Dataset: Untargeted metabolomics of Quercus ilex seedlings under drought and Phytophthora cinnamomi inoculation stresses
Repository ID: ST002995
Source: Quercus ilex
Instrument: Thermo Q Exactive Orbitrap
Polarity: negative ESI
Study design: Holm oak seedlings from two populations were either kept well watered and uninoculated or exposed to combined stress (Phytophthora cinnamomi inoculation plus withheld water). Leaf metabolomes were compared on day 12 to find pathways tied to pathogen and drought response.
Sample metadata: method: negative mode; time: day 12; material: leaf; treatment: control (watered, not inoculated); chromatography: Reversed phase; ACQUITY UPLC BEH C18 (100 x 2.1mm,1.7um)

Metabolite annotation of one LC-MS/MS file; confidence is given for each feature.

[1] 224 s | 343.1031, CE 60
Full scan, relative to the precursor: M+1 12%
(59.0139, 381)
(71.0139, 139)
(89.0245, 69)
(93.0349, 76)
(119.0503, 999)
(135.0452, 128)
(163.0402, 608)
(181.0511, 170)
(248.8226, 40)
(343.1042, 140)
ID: Peaks explained: 181.0511 C9H9O4-, 163.0402 C9H7O3-, 119.0503 C8H7O-, 59.0139 C2H3O2-. Likely formula C15H20O9 ([M-H]-, ion C15H19O9-).

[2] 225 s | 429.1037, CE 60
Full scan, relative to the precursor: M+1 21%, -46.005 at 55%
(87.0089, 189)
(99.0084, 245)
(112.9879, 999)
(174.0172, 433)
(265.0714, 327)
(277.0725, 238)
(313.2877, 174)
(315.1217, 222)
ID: Fragment formulas: 277.0725 C14H13O6-, 265.0714 C13H13O6-, 112.9879 C4HO4-, 99.0084 C4H3O3-. Ion formula C18H21O12-; adduct and structure open.

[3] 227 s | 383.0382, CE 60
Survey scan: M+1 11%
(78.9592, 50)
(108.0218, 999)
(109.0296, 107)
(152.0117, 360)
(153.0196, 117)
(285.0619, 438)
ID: Ion C12H16O12P-; neutral C12H17O12P, RDBE 5; structure open.

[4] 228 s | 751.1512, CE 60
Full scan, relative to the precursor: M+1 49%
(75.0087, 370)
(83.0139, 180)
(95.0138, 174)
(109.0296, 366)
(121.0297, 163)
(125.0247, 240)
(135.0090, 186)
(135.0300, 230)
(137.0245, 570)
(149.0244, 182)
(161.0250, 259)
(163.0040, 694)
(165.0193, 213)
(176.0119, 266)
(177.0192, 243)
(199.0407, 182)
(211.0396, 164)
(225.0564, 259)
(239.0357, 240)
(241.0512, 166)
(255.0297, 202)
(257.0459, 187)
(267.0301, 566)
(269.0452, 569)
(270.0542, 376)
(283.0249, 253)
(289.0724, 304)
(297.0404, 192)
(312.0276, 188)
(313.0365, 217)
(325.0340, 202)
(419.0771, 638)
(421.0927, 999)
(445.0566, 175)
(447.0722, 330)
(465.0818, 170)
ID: Likely formula C36H32O18 ([M-H]-, ion C36H31O18-).

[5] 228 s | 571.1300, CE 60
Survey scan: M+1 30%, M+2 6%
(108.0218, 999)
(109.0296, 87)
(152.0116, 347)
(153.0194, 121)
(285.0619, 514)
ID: Assigned ions: 285.0619 C12H13O8-, 153.0194 C7H5O4-, 109.0296 C6H5O2-. Ion formula C24H27O16-; adduct and structure open. Class: Organooxygen compounds.

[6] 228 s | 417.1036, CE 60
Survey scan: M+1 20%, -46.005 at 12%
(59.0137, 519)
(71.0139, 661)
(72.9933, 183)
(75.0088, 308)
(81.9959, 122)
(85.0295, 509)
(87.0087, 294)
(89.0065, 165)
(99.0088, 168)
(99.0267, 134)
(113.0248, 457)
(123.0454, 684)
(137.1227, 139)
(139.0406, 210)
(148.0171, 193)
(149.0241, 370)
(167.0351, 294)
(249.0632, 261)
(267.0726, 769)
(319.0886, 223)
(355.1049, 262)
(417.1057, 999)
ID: Main product ions: 267.0726 C9H15O9-, 123.0454 C7H7O2-. Ion formula C17H21O12-; adduct and structure open.

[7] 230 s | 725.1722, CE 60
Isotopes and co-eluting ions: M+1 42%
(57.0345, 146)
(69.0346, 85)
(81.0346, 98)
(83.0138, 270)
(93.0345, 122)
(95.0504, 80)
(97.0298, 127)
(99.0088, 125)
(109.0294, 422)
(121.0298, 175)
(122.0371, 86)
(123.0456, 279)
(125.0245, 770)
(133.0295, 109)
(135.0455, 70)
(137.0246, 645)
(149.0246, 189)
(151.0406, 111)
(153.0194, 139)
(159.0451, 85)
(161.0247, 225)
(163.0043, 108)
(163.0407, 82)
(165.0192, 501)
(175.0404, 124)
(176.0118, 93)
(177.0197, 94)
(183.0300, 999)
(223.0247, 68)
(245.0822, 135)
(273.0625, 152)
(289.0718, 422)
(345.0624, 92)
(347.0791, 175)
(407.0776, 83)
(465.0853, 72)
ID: Assigned ions: 289.0718 C15H13O6-, 183.0300 C8H7O5-, 165.0192 C8H5O4-, 137.0246 C7H5O3-, 125.0245 C6H5O3-, 109.0294 C6H5O2-. Likely formula C35H34O17 ([M-H]-, ion C35H33O17-).

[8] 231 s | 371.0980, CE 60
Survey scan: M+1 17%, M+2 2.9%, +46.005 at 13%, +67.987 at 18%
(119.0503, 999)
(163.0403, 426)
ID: Fragments: 163.0403 C9H7O3-, 119.0503 C8H7O-. Likely formula C16H20O10 ([M-H]-, ion C16H19O10-).
Ranked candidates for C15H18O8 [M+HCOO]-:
O=C(O)C=Cc1ccccc1OC1OC(CO)C(O)C(O)C1O (0.16)
Coumaroyl Hexoside, O=C(C=Cc1ccc(O)cc1)OC1OC(CO)C(O)C(O)C1O (0.15)
O=C(O)C=Cc1ccc(OC2OC(CO)C(O)C(O)C2O)cc1 (0.06)
O=C(O)C=Cc1ccc(OC2C(CO)OC(O)C(O)C2O)cc1 (0.03)
other (0.60)

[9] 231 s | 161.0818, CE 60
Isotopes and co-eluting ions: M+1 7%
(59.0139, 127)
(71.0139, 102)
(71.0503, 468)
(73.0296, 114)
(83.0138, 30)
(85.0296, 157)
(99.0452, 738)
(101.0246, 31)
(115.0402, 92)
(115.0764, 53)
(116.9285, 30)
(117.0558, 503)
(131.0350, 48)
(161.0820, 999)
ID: Main product ions: 117.0558 C5H9O3-, 99.0452 C5H7O2-, 85.0296 C4H5O2-, 73.0296 C3H5O2-, 71.0503 C4H7O-, 59.0139 C2H3O2-. Ion formula C7H13O4-; adduct and structure open.

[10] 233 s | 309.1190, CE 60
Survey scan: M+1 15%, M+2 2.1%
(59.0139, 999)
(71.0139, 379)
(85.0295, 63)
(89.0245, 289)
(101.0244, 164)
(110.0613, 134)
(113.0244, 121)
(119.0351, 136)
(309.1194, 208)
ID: Likely formula C12H22O9 ([M-H]-, ion C12H21O9-).

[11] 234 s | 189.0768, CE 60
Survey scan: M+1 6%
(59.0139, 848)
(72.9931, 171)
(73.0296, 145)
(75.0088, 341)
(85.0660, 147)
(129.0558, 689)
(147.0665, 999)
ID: Assigned ions: 147.0665 C6H11O4-, 129.0558 C6H9O3-, 59.0139 C2H3O2-. Ion formula C8H13O5-; adduct and structure open.

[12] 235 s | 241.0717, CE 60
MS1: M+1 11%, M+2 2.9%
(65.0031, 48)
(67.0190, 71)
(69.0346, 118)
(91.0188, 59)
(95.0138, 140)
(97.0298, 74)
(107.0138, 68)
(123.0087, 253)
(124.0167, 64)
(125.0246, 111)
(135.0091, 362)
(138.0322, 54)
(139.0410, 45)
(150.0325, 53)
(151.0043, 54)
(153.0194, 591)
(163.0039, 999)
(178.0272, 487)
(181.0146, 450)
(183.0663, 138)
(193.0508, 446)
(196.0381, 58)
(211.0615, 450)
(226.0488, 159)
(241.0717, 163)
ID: Fragment formulas: 211.0615 C10H11O5-, 153.0194 C7H5O4-. Likely formula C11H14O6 ([M-H]-, ion C11H13O6-).
Ranked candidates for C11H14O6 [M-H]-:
2,3-dihydroxy-1-(4-hydroxy-3,5-dimethoxyphenyl)propan-1-one, COc1cc(C(=O)C(O)CO)cc(OC)c1O (0.41)
other (0.59)

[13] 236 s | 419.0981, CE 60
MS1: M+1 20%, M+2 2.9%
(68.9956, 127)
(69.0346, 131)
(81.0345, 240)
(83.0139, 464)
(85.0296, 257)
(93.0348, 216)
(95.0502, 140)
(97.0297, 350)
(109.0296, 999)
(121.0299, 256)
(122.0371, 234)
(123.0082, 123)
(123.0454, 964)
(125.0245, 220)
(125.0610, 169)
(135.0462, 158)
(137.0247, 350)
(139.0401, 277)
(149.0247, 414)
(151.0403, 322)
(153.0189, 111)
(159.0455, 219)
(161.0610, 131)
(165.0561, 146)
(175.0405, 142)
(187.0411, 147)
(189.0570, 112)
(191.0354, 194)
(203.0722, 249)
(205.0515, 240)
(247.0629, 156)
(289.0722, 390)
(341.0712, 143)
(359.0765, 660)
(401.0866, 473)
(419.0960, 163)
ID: Fragments: 123.0454 C7H7O2-, 109.0296 C6H5O2-. Ion formula C20H19O10-; adduct and structure open. Class: Flavonoids.

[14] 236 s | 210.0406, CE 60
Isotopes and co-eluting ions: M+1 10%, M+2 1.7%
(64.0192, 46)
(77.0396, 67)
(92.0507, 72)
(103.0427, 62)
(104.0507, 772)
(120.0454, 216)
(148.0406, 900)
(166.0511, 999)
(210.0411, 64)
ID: Peaks explained: 166.0511 C8H8NO3-, 148.0406 C8H6NO2-, 104.0507 C7H6N-. Likely formula C9H9NO5 ([M-H]-, ion C9H8NO5-).
Ranked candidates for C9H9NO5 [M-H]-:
Betalamic acid, O=CC=C1C=C(C(=O)O)NC(C(=O)O)C1 (0.07)
O=C(O)C(=O)C=CC1=CNC(C(=O)O)C1 (0.06)
O=CC(C(=O)O)=C1C=CNC(C(=O)O)C1 (0.05)
other (0.82)

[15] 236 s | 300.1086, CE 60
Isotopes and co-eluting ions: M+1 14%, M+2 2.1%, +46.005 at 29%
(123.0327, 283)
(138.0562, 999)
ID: Likely formula C13H19NO7 ([M-H]-, ion C13H18NO7-).
Ranked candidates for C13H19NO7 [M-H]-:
CCC1=C(C)C(=O)N(C2OC(CO)C(O)C(O)C2O)C1=O (0.33)
other (0.67)

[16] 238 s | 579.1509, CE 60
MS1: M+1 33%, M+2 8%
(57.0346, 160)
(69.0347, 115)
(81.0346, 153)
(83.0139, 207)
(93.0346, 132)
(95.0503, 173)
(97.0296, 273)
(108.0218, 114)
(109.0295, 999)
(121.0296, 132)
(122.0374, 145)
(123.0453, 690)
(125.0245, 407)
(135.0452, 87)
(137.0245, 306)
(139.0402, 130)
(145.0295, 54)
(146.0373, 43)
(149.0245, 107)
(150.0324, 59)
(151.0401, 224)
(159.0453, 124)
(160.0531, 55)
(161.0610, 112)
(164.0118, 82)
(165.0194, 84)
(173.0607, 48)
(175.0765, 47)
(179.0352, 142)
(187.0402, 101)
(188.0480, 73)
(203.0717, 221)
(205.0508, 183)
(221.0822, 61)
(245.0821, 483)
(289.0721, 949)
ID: Fragments: 289.0721 C15H13O6-, 109.0295 C6H5O2-. Ion formula C30H27O12-; adduct and structure open.

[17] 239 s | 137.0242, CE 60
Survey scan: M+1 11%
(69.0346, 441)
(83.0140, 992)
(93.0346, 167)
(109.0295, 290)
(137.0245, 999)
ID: Main product ions: 109.0295 C6H5O2-, 93.0346 C6H5O-, 83.0140 C4H3O2-. Ion formula C7H5O3-; adduct and structure open.

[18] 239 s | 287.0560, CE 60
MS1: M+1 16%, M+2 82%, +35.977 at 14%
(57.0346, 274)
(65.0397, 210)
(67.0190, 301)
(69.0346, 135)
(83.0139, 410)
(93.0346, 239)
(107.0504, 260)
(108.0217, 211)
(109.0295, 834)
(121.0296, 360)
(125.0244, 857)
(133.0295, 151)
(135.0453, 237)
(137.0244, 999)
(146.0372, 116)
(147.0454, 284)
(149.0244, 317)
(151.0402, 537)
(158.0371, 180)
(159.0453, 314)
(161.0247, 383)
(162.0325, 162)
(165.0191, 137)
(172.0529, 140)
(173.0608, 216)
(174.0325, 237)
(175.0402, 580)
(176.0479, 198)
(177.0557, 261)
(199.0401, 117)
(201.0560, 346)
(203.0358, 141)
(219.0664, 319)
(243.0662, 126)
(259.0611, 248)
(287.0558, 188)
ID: Peaks explained: 175.0402 C10H7O3-, 151.0402 C8H7O3-, 137.0244 C7H5O3-, 125.0244 C6H5O3-, 109.0295 C6H5O2-, 83.0139 C4H3O2-. Ion formula C15H11O6-; adduct and structure open.
